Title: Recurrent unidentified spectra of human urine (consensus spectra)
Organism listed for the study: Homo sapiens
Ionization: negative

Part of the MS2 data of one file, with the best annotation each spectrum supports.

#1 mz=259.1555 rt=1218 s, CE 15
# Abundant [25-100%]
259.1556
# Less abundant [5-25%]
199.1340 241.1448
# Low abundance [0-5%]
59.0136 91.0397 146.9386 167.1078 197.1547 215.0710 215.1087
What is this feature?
Ion formula C13H23O5-; adduct and structure open. (p = 0.96).
Peak assignments: m/z 59.0136 C2H3O2-; m/z 91.0397 C3H7O3-; m/z 167.1078 C10H15O2- loss of C3H8O3; m/z 197.1547 C12H21O2- loss of CH2O3; m/z 199.1340 C11H19O3- loss of C2H4O2; m/z 241.1448 C13H21O4- loss of H2O; m/z 259.1556 precursor

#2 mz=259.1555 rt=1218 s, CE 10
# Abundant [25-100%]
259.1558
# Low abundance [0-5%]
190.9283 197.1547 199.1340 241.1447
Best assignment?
Ion formula C13H23O5-; adduct and structure open. (p = 0.98).
Peak assignments: m/z 197.1547 C12H21O2- loss of CH2O3; m/z 199.1340 C11H19O3- loss of C2H4O2; m/z 241.1447 C13H21O4- loss of H2O; m/z 259.1558 precursor

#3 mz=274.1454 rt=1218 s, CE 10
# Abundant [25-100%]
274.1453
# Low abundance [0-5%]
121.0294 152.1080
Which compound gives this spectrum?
Ion formula C16H20NO3-; adduct and structure open. (p = 0.98).
Peak assignments: m/z 121.0294 C7H5O2-; m/z 152.1080 C9H14NO-; m/z 274.1453 precursor

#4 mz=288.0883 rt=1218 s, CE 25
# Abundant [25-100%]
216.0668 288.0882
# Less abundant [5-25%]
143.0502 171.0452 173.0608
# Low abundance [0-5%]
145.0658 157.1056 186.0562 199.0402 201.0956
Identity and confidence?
C15H14NO5-; most likely C15H15NO5 as [M-H]-. No structure assigned. (p = 0.71).
Possible structures for C15H15NO5 [M-H]- (probability): O=C(O)CCNC(=O)C=CC=Cc1ccc2c(c1)OCO2 (in silico), p=17%; other, p=83%
Peak assignments: m/z 143.0502 C10H7O-; m/z 171.0452 C11H7O2-; m/z 173.0608 C11H9O2-; m/z 199.0402 C12H7O3- loss of C3H7NO2; m/z 216.0668 C12H10NO3- loss of C3H4O2; m/z 288.0882 precursor

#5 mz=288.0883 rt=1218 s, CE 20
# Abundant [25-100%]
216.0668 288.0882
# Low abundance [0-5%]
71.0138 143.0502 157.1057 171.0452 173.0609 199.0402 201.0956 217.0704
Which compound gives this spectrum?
C15H14NO5-; most likely C15H15NO5 as [M-H]-. No structure assigned. (p = 0.72).
Possible structures for C15H15NO5 [M-H]- (probability): O=C(O)CCNC(=O)C=CC=Cc1ccc2c(c1)OCO2 (in silico), p=17%; other, p=83%
Peak assignments: m/z 173.0609 C11H9O2-; m/z 216.0668 C12H10NO3- loss of C3H4O2; m/z 288.0882 precursor

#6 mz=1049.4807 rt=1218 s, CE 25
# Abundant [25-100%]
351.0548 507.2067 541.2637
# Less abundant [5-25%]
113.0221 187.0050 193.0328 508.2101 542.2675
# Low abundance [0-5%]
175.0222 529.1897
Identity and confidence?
Unknown.

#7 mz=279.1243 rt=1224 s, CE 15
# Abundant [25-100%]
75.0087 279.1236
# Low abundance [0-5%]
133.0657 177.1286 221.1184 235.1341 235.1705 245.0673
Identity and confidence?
C15H19O5-; most likely C15H20O5 as [M-H]-. No structure assigned. Class: Benzene and substituted derivatives. (p = 0.99).
Peak assignments: m/z 75.0087 C2H3O3-; m/z 177.1286 C12H17O-; m/z 221.1184 C13H17O3- loss of C2H2O2; m/z 279.1236 precursor

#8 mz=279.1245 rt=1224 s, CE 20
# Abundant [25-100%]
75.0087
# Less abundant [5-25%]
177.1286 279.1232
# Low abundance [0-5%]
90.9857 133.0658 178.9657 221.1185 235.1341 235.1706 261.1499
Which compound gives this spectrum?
C15H19O5-; most likely C15H20O5 as [M-H]-. No structure assigned. (p = 0.99).
Peak assignments: m/z 75.0087 C2H3O3-; m/z 177.1286 C12H17O-; m/z 279.1232 precursor

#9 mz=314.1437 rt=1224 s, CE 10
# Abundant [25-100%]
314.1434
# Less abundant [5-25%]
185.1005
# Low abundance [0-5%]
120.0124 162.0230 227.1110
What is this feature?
C15H24NO4S-; most likely C15H25NO4S as [M-H]-. No structure assigned. (p = 0.91).
Peak assignments: m/z 120.0124 C3H6NO2S-; m/z 162.0230 C5H8NO3S-; m/z 185.1005 C10H17OS-; m/z 227.1110 C12H19O2S- loss of C3H5NO2; m/z 314.1434 precursor

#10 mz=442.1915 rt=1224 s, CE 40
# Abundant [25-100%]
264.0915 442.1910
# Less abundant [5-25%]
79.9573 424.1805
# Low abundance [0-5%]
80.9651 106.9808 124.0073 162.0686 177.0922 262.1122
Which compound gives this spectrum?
C21H32NO7S-; most likely C21H33NO7S as [M-H]-. No structure assigned. (p = 0.98).
Peak assignments: m/z 80.9651 HO3S-; m/z 106.9808 C2H3O3S-; m/z 124.0073 C2H6NO3S-; m/z 177.0922 C11H13O2-; m/z 262.1122 C11H20NO4S-; m/z 264.0915 C10H18NO5S-; m/z 424.1805 C21H30NO6S- loss of H2O; m/z 442.1910 precursor

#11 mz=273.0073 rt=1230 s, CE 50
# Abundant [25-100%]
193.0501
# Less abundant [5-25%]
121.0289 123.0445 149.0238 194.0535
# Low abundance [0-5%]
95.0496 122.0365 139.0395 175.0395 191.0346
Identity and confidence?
C10H9O7S-; most likely C10H10O7S as [M-H]-. No structure assigned. (p = 0.99).
Peak assignments: m/z 121.0289 C7H5O2-; m/z 123.0445 C7H7O2-; m/z 149.0238 C8H5O3-; m/z 193.0501 C10H9O4- loss of SO3

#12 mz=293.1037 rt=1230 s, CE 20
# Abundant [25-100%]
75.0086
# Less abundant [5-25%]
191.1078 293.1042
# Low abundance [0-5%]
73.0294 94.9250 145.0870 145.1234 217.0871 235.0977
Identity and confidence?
C15H17O6-; most likely C15H18O6 as [M-H]-. No structure assigned. (p = 0.94).
Peak assignments: m/z 75.0086 C2H3O3-; m/z 191.1078 C12H15O2-; m/z 293.1042 precursor

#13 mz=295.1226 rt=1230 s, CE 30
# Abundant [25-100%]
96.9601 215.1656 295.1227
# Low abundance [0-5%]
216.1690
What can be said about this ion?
C12H23O6S-; most likely C12H24O6S as [M-H]-. No structure assigned. (p = 0.99).
Peak assignments: m/z 96.9601 HO4S-; m/z 215.1656 C12H23O3- loss of SO3; m/z 295.1227 precursor

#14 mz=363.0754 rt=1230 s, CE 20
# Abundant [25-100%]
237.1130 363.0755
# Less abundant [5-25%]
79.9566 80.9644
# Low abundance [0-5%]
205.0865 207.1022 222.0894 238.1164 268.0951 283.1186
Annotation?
C14H19O9S-; most likely C14H20O9S as [M-H]-. No structure assigned. (p = 0.92).
Peak assignments: m/z 80.9644 HO3S-; m/z 205.0865 C12H13O3-; m/z 207.1022 C12H15O3-; m/z 237.1130 C13H17O4-; m/z 283.1186 C14H19O6- loss of SO3; m/z 363.0755 precursor

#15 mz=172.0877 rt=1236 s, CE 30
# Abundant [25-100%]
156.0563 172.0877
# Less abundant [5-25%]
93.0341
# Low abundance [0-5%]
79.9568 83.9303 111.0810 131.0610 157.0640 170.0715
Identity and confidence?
Best ion formula, uncertain: C10H10N3-. (p = 0.60).
Possible structures for C10H11N3 [M-H]- (probability): 2,4,6-Trimethyl-1,4-dihydropyridine-3,5-dicarbonitrile, CC1=C(C#N)C(C)C(C#N)=C(C)N1, p=12%; other, p=88%
Peak assignments: m/z 93.0341 C4H3N3-•; m/z 156.0563 C9H6N3- loss of CH4; m/z 172.0877 precursor

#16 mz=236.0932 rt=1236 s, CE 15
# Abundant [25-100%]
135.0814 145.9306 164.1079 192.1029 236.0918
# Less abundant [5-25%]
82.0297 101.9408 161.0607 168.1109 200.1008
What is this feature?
C12H14NO4-; most likely C12H15NO4 as [M-H]-. No structure assigned. (p = 0.94).
Peak assignments: m/z 82.0297 C4H4NO-; m/z 135.0814 C9H11O-; m/z 161.0607 C10H9O2- loss of C2H5NO2; m/z 164.1079 C10H14NO- loss of C2O3; m/z 192.1029 C11H14NO2- loss of CO2; m/z 236.0918 precursor

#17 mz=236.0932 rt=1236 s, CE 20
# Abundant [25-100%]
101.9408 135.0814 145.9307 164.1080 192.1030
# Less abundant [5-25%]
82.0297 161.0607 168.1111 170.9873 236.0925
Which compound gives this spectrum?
C12H14NO4-; most likely C12H15NO4 as [M-H]-. No structure assigned. (p = 0.93).
Peak assignments: m/z 82.0297 C4H4NO-; m/z 135.0814 C9H11O-; m/z 161.0607 C10H9O2- loss of C2H5NO2; m/z 164.1080 C10H14NO- loss of C2O3; m/z 192.1030 C11H14NO2- loss of CO2; m/z 236.0925 precursor

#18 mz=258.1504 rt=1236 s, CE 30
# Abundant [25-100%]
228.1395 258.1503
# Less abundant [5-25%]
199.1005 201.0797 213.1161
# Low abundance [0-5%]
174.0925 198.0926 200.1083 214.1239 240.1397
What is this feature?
C16H20NO2-; most likely C16H21NO2 as [M-H]-. No structure assigned. (p = 0.99).
Peak assignments: m/z 213.1161 C14H15NO-•; m/z 228.1395 C15H18NO- loss of CH2O; m/z 258.1503 precursor

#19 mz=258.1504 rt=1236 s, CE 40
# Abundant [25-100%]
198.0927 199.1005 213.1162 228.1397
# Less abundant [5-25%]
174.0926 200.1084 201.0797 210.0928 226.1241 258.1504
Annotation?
C16H20NO2-; most likely C16H21NO2 as [M-H]-. No structure assigned. (p = 0.99).
Peak assignments: m/z 174.0926 C11H12NO- loss of C5H8O; m/z 198.0927 C13H12NO- loss of C3H8O; m/z 199.1005 C13H13NO-•; m/z 200.1084 C13H14NO- loss of C3H6O; m/z 201.0797 C12H11NO2-•; m/z 210.0928 C14H12NO- loss of C2H8O; m/z 213.1162 C14H15NO-•; m/z 226.1241 C15H16NO- loss of CH4O; m/z 228.1397 C15H18NO- loss of CH2O; m/z 258.1504 precursor

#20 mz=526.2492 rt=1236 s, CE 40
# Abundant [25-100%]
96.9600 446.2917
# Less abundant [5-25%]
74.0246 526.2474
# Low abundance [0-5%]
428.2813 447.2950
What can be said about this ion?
C26H40NO8S-; most likely C26H41NO8S as [M-H]-. No structure assigned. Class: Steroids and steroid derivatives. (p = 0.95).
Possible structures for C26H41NO8S [M-H]- (probability): CC(CCC(=O)NCC(=O)O)C1CCC2C3C(=O)CC4CC(OS(=O)(=O)O)CCC4(C)C3CCC12C (in silico), p=11%; other, p=89%
Peak assignments: m/z 74.0246 C2H4NO2-; m/z 96.9600 HO4S-; m/z 446.2917 C26H40NO5- loss of SO3; m/z 526.2474 precursor

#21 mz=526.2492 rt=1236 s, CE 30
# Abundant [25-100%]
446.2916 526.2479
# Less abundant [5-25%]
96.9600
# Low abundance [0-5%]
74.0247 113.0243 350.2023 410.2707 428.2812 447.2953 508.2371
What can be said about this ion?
C26H40NO8S-; most likely C26H41NO8S as [M-H]-. No structure assigned. (p = 0.94).
Possible structures for C26H41NO8S [M-H]- (probability): CC(CCC(=O)NCC(=O)O)C1CCC2C3C(=O)CC4CC(OS(=O)(=O)O)CCC4(C)C3CCC12C (in silico), p=11%; other, p=89%
Peak assignments: m/z 96.9600 HO4S-; m/z 446.2916 C26H40NO5- loss of SO3; m/z 526.2479 precursor

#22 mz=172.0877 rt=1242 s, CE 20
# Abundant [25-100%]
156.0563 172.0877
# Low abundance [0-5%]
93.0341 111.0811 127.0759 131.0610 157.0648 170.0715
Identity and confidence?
C10H10N3-; most likely C10H11N3 as [M-H]-. No structure assigned. (p = 0.98).
Peak assignments: m/z 131.0610 C8H7N2- loss of C2H3N; m/z 156.0563 C9H6N3- loss of CH4; m/z 157.0648 C9H7N3-•; m/z 172.0877 precursor

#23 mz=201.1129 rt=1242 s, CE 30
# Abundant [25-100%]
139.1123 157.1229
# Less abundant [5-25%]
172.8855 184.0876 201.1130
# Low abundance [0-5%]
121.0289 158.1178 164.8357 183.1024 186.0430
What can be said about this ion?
Ion formula C10H17O4-; adduct and structure open. (p = 1.00).
Peak assignments: m/z 121.0289 C7H5O2- loss of C3H12O2; m/z 139.1123 C9H15O- loss of CH2O3; m/z 157.1229 C9H17O2- loss of CO2; m/z 201.1130 precursor

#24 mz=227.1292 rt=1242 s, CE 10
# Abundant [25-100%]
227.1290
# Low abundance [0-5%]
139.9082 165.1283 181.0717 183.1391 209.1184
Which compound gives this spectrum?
C12H19O4-; most likely C12H20O4 as [M-H]-. No structure assigned. (p = 0.99).
Peak assignments: m/z 165.1283 C11H17O- loss of CH2O3; m/z 183.1391 C11H19O2- loss of CO2; m/z 209.1184 C12H17O3- loss of H2O; m/z 227.1290 precursor

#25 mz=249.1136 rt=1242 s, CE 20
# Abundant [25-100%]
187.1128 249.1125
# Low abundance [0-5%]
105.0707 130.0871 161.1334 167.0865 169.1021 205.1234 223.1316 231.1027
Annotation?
Ion formula C14H17O4-; adduct and structure open. (p = 1.00).
Peak assignments: m/z 105.0707 C8H9-; m/z 161.1334 C12H17- loss of C2O4; m/z 167.0865 C13H11- loss of CH6O4; m/z 169.1021 C13H13- loss of CH4O4; m/z 187.1128 C13H15O- loss of CH2O3; m/z 205.1234 C13H17O2- loss of CO2; m/z 231.1027 C14H15O3- loss of H2O; m/z 249.1125 precursor

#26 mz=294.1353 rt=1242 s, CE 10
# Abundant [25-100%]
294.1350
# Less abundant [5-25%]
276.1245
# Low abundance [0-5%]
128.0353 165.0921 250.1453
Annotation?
Ion formula C15H20NO5-; adduct and structure open. (p = 0.99).
Peak assignments: m/z 128.0353 C5H6NO3-; m/z 165.0921 C10H13O2-; m/z 250.1453 C14H20NO3- loss of CO2; m/z 276.1245 C15H18NO4- loss of H2O; m/z 294.1350 precursor

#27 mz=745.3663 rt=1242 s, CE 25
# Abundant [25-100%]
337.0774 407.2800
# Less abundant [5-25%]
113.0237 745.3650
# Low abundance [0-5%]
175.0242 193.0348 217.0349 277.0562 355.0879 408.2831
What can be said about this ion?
Ion formula C36H57O16-; adduct and structure open. (p = 0.98).
Peak assignments: m/z 113.0237 C5H5O3-; m/z 337.0774 C12H17O11-; m/z 407.2800 C24H39O5-; m/z 745.3650 precursor

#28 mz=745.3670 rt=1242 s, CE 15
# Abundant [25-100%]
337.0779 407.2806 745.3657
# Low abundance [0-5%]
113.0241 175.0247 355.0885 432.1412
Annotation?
Ion formula C36H57O16-; adduct and structure open. (p = 0.98).
Peak assignments: m/z 175.0247 C6H7O6-; m/z 337.0779 C12H17O11-; m/z 407.2806 C24H39O5-; m/z 745.3657 precursor

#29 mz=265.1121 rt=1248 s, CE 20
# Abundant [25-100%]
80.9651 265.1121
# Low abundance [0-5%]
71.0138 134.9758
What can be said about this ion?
Ion formula C11H21O5S-; adduct and structure open. (p = 0.97).
Peak assignments: m/z 71.0138 C3H3O2-; m/z 80.9651 HO3S-; m/z 134.9758 C3H3O4S-; m/z 265.1121 precursor

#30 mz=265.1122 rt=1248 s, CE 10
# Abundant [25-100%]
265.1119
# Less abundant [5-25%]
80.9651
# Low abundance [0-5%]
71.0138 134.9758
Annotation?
Ion formula C11H21O5S-; adduct and structure open. (p = 0.97).
Peak assignments: m/z 71.0138 C3H3O2-; m/z 80.9651 HO3S-; m/z 134.9758 C3H3O4S-; m/z 265.1119 precursor

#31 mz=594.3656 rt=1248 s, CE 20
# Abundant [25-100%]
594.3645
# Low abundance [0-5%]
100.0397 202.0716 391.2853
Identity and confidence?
Ion formula C32H52NO9-; adduct and structure open. Class: Steroids and steroid derivatives. (p = 0.91).
Peak assignments: m/z 100.0397 C4H6NO2-; m/z 202.0716 C8H12NO5-; m/z 391.2853 C24H39O4-; m/z 594.3645 precursor

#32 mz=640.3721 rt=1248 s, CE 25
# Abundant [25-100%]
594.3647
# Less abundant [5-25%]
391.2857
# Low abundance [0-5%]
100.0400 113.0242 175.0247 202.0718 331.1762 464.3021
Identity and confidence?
Ion formula C33H54NO11-; adduct and structure open. (p = 1.00).
Peak assignments: m/z 113.0242 C5H5O3-; m/z 391.2857 C24H39O4-; m/z 594.3647 C32H52NO9- loss of CH2O2

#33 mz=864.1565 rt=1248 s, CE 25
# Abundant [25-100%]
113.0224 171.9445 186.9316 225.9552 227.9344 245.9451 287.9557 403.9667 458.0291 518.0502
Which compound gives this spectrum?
No annotation.

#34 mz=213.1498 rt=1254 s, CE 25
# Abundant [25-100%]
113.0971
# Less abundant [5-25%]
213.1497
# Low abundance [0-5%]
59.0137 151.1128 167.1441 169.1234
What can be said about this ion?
C12H21O3-; most likely C12H22O3 as [M-H]-. No structure assigned. (p = 0.95).
Peak assignments: m/z 113.0971 C7H13O-; m/z 169.1234 C10H17O2- loss of C2H4O; m/z 213.1497 precursor

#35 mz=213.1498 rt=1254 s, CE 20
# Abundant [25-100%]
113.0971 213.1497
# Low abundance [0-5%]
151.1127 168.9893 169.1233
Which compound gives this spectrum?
C12H21O3-; most likely C12H22O3 as [M-H]-. No structure assigned. (p = 0.95).
Peak assignments: m/z 113.0971 C7H13O-; m/z 213.1497 precursor

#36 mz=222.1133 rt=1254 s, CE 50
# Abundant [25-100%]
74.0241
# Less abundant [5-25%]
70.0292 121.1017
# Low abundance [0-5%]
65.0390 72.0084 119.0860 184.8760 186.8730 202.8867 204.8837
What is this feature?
C12H16NO3-; most likely C12H17NO3 as [M-H]-. No structure assigned. Class: Carboxylic acids and derivatives. (p = 0.94).
Peak assignments: m/z 70.0292 C3H4NO-; m/z 74.0241 C2H4NO2-; m/z 121.1017 C9H13-

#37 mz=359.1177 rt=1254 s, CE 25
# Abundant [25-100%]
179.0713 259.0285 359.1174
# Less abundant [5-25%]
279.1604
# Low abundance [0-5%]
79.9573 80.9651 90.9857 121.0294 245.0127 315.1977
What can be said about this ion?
C16H23O7S-; most likely C16H24O7S as [M-H]-. No structure assigned. (p = 0.99).
Peak assignments: m/z 179.0713 C10H11O3-; m/z 259.0285 C10H11O6S-; m/z 279.1604 C16H23O4- loss of SO3; m/z 359.1174 precursor

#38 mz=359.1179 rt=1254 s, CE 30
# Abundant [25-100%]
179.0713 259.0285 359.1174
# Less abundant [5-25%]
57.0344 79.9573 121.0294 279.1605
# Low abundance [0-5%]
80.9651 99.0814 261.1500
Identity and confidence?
C16H23O7S-; most likely C16H24O7S as [M-H]-. No structure assigned. (p = 0.98).
Peak assignments: m/z 57.0344 C3H5O-; m/z 121.0294 C7H5O2-; m/z 179.0713 C10H11O3-; m/z 259.0285 C10H11O6S-; m/z 279.1605 C16H23O4- loss of SO3; m/z 359.1174 precursor
